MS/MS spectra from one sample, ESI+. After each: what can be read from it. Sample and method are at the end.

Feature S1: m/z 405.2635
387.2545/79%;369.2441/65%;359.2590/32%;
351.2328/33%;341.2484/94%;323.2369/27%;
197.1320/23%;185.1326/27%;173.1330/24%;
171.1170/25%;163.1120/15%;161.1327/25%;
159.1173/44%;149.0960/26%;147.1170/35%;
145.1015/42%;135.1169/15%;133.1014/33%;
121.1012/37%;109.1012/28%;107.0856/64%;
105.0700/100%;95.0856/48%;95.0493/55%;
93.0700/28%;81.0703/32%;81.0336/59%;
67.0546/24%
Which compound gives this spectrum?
Fragments: 387.2545 C24H35O4+, 369.2441 C24H33O3+, 105.0700 C8H9+. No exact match. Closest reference: cholic acid, CC(CCC(=O)O)C1CCC2C3C(O)CC4CC(O)CCC4(C)C3CC(O)C12C ([M+H-H2O]+ 391.2843), shifted by +13.9793 (+O -H2). (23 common, 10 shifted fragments) Ion formula C24H37O5+. The scaffold is a hypothesis. Eluted at 4.8 min.

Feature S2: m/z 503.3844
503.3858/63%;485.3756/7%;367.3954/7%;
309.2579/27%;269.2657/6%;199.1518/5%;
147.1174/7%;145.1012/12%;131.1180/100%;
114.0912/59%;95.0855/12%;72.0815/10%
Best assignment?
Peaks explained: 309.2579 C23H33+, 131.1180 C6H15N2O+, 114.0912 C6H12NO+. Ion C30H51N2O4+, likely [M+H]+ of C30H50N2O4; structure open. Likely class: Steroids and steroid derivatives. Eluted at 4.8 min.
Chance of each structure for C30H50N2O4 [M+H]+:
CC(=O)NCCCCNC(=O)CCC(C)C1CCC2C3CCC4CC(O)CCC4(C)C3CC(=O)C12C (in silico), p=0.13
CC(=O)NCCCCNC(=O)CC=C(C)C1CCC2C3C(O)CC4CC(O)CCC4(C)C3CCC12C (in silico), p=0.03
not listed, p=0.84

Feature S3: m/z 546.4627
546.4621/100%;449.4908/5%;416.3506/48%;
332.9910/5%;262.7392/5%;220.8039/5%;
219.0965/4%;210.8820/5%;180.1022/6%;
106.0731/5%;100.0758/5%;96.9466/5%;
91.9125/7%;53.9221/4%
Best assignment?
No confident match or formula. Eluted at 5.0 min.

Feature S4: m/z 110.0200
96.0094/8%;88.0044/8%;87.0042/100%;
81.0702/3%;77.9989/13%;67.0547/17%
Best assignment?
No confident match or formula. Eluted at 5.1 min.

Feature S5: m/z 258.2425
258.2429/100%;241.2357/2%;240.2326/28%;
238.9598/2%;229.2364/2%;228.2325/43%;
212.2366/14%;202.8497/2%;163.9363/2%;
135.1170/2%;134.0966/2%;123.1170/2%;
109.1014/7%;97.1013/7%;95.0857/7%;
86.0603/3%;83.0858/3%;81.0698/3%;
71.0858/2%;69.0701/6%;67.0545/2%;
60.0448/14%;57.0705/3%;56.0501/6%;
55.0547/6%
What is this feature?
Main product ions: 240.2326 C15H30NO+, 228.2325 C14H30NO+, 212.2366 C14H30N+, 60.0448 C2H6NO+. The ion is C15H32NO2+. Eluted at 5.2 min.

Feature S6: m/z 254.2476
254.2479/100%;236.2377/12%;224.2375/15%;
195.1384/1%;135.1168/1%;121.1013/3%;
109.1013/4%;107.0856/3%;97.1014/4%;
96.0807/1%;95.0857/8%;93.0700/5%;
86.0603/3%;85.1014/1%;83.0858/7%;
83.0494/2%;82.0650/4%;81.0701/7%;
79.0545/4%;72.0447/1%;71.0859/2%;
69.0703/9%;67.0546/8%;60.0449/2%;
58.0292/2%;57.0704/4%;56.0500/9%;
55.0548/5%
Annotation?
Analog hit: SPB 18:1;O2 | [M+H-H2O]+ | delta -28.0313 | -C2H4. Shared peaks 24, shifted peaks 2. Ion formula C16H32NO+. The link is tentative. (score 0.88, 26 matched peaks). Eluted at 5.2 min.

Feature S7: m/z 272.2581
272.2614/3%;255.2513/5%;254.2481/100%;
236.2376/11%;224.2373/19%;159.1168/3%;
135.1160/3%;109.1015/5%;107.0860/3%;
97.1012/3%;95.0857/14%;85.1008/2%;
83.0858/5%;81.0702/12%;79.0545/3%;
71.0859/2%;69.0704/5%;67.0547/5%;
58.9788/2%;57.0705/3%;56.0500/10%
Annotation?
Assigned ions: 254.2481 C16H32NO+, 236.2376 C16H30N+, 224.2373 C15H30N+, 95.0857 C7H11+, 81.0702 C6H9+, 56.0500 C3H6N+. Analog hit: 1-(hydroxyamino)pentadecan-2-ol | CCCCCCCCCCCCCC(O)CNO | [M+H]+ | delta +12.0000 | +C. 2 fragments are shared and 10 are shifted. That gives C16H33NO2 ([M+H]+). The formula is firmer than the structure. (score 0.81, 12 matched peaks). Eluted at 5.2 min.

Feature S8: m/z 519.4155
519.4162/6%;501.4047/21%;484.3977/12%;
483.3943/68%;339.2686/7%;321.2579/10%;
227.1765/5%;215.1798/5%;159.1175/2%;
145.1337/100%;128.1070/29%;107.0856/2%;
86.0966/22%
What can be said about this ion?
Fragment formulas: 501.4047 C31H53N2O3+, 483.3943 C31H51N2O2+, 145.1337 C7H17N2O+, 128.1070 C7H14NO+. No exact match. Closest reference: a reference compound, CC(CCC(=O)N1CCNCC1)C1CCC2C3C(O)CC4CC(O)CCC4(C)C3CCC12C ([M+H]+ 461.3738), shifted by +58.0419 (+C3H6O). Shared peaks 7, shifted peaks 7. Likely C31H54N2O4, observed as [M+H]+. The formula is firmer than the structure. Eluted at 5.3 min.

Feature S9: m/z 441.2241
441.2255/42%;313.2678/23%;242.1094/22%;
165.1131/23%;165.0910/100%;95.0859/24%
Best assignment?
Assigned ions: 165.1131 C7H17O4+, 165.0910 C10H13O2+, 95.0859 C7H11+. Best structure, with high confidence: COCC(Cc1ccc(OC)c(OC)c1)C(COC)Cc1ccc(OC)c(OC)c1 (C24H34O6, [M+Na]+). Eluted at 5.5 min.
Chance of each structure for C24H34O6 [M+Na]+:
COCC(Cc1ccc(OC)c(OC)c1)C(COC)Cc1ccc(OC)c(OC)c1, p=0.90
not listed, p=0.10

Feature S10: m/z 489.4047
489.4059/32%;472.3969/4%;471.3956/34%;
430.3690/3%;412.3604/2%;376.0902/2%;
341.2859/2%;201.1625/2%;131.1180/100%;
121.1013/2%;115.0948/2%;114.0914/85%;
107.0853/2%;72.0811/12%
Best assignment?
Fragment formulas: 471.3956 C30H51N2O2+, 131.1180 C6H15N2O+, 114.0914 C6H12NO+, 72.0811 C4H10N+. Ion C30H53N2O3+, likely [M+H]+ of C30H52N2O3; structure open. Likely class: Steroids and steroid derivatives. Eluted at 5.6 min.
Chance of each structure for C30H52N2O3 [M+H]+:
CC(=O)NCCCCNC(=O)CCC(C)C1CCC2C3CCC4CC(O)CCC4(C)C3CCC12C (in silico), p=0.13
CC(=O)OC1CCC2(C)C(CCC3C2CCC2(C)C(C(C)CCC(=O)NCCCCN)CCC32)C1, p=0.08
not listed, p=0.79

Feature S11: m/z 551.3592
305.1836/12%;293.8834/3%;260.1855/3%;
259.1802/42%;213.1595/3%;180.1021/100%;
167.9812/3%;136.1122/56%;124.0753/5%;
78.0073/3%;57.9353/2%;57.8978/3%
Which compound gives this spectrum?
No annotation. Eluted at 5.8 min.

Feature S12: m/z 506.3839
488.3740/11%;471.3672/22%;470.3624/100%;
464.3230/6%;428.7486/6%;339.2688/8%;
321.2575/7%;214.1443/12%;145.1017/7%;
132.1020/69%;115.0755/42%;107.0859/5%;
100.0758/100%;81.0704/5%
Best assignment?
Fragments: 470.3624 C30H48NO3+, 132.1020 C6H14NO2+, 115.0755 C6H11O2+, 100.0758 C5H10NO+. Ion C30H52NO5+, likely [M+H]+ of C30H51NO5; structure open. Eluted at 5.9 min.

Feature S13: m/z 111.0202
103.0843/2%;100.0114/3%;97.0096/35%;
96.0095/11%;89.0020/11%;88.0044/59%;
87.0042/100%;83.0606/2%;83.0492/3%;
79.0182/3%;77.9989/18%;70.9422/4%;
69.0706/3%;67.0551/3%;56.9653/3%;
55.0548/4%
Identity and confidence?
No confident match or formula. Eluted at 5.9 min.

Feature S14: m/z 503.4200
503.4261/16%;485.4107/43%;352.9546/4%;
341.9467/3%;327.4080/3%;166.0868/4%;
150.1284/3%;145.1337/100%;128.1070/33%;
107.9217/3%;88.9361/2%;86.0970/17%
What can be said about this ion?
Assigned ions: 485.4107 C31H53N2O2+, 145.1337 C7H17N2O+. Ion C31H55N2O3+, likely [M+H]+ of C31H54N2O3; structure open. Likely class: Steroids and steroid derivatives. Eluted at 6.1 min.
Chance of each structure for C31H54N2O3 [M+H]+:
CC(=O)NCCCCCNC(=O)CCC(C)C1CCC2C3CCC4CC(O)CCC4(C)C3CCC12C (in silico), p=0.20
not listed, p=0.80

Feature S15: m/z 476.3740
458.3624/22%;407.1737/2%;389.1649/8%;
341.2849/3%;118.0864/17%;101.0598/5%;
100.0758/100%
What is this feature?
Assigned ions: 458.3624 C29H48NO3+, 100.0758 C5H10NO+. The ion is C29H50NO4+. Likely class: Steroids and steroid derivatives. Eluted at 6.1 min.

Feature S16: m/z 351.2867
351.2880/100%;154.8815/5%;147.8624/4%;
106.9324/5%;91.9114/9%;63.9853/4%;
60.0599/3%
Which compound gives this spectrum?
No confident match or formula. Eluted at 6.1 min.

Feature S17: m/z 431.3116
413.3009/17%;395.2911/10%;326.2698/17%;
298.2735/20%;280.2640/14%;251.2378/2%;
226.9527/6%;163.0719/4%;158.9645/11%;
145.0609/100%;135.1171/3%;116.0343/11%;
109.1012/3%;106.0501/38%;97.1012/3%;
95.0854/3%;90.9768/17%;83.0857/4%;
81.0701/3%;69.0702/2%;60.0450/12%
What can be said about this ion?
Fragments: 413.3009 C22H41N2O5+, 326.2698 C19H36NO3+, 298.2735 C18H36NO2+, 280.2640 C18H34NO+, 145.0609 C5H9N2O3+, 106.0501 C3H8NO3+. Ion C22H43N2O6+, likely [M+H]+ of C22H42N2O6; structure open. Eluted at 6.3 min.
Chance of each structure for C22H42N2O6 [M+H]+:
N-3-hydroxy-13-methyl-hexadecanoyl glycyl-serine, CC(C)CCCCCCCCCCCC(O)CC(=O)NCC(=O)NC(CO)C(=O)O, p=0.30
CCCCCCCCCCCCCCC(O)CC(=O)NCC(=O)NC(CO)C(=O)O (in silico), p=0.03
CCCC(C)CCCCCCCCCC(O)CC(=O)NCC(=O)NC(CO)C(=O)O, p=0.03
not listed, p=0.64

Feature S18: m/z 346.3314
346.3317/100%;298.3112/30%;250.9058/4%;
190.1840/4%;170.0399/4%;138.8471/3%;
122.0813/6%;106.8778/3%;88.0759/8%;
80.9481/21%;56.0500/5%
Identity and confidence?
Fragment formulas: 298.3112 C19H40NO+, 122.0813 C4H12NO3+, 88.0759 C4H10NO+, 56.0500 C3H6N+. The ion is C20H44NO3+. Eluted at 6.4 min.
Chance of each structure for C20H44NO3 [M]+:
CCCCCCCCCCCCCCCC[N+](CO)(CO)CCO (in silico), p=0.09
CCCCCCCCCCCCCCCC[N+](O)(CCO)CCO (in silico), p=0.07
not listed, p=0.84

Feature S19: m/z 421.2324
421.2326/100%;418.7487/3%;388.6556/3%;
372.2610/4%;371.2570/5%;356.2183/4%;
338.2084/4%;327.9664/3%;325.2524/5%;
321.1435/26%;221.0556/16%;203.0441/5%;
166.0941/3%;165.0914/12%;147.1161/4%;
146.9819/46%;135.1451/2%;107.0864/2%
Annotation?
Fragments: 321.1435 C12H27NaO6P+, 221.0556 C6H15NaO5P+, 146.9819 C2H5NaO4P+. [M+Na]+ of C18H39O7P: Tri(butoxyethyl)phosphate, CCCCOCCOP(=O)(OCCOCCCC)OCCOCCCC, or an isomer much like it. Likely class: Organic phosphoric acids and derivatives. Eluted at 6.5 min.
Chance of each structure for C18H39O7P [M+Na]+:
Tri(butoxyethyl)phosphate, CCCCOCCOP(=O)(OCCOCCCC)OCCOCCCC, p=0.45
not listed, p=0.55

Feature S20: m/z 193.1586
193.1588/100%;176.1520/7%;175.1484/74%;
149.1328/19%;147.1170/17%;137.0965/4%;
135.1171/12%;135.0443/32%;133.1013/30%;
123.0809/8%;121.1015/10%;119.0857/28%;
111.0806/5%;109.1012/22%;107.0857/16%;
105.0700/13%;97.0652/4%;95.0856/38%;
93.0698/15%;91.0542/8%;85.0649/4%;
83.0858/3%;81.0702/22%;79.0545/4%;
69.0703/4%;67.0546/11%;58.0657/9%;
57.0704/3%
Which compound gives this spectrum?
The ion is C13H21O+. Eluted at 6.6 min.

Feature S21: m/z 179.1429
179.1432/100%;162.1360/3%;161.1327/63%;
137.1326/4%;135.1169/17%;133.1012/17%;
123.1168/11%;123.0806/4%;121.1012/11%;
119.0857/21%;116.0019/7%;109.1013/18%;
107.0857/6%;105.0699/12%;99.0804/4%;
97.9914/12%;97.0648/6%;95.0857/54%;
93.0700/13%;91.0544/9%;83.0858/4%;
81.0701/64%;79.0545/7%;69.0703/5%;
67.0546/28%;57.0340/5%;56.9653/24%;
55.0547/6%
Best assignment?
The ion is C12H19O+. Eluted at 6.6 min.

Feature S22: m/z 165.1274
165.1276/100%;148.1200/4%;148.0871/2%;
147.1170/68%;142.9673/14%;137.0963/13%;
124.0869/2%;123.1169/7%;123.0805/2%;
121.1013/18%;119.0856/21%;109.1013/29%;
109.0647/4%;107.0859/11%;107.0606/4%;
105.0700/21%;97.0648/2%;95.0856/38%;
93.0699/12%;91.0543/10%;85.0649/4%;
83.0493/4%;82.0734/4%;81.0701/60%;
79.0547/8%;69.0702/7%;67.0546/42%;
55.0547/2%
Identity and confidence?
Peaks explained: 147.1170 C11H15+, 81.0701 C6H9+. The ion is C11H17O+. Likely class: Organooxygen compounds. Eluted at 6.6 min.

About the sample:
Organism: Rattus norvegicus
MS platform: Q Exactive
Preparation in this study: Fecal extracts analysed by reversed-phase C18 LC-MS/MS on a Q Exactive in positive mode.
Setting: normal light-dark cycle
Material: feces
Treatment: prebiotic diet
Title: ONR Primary - Rat - fecal
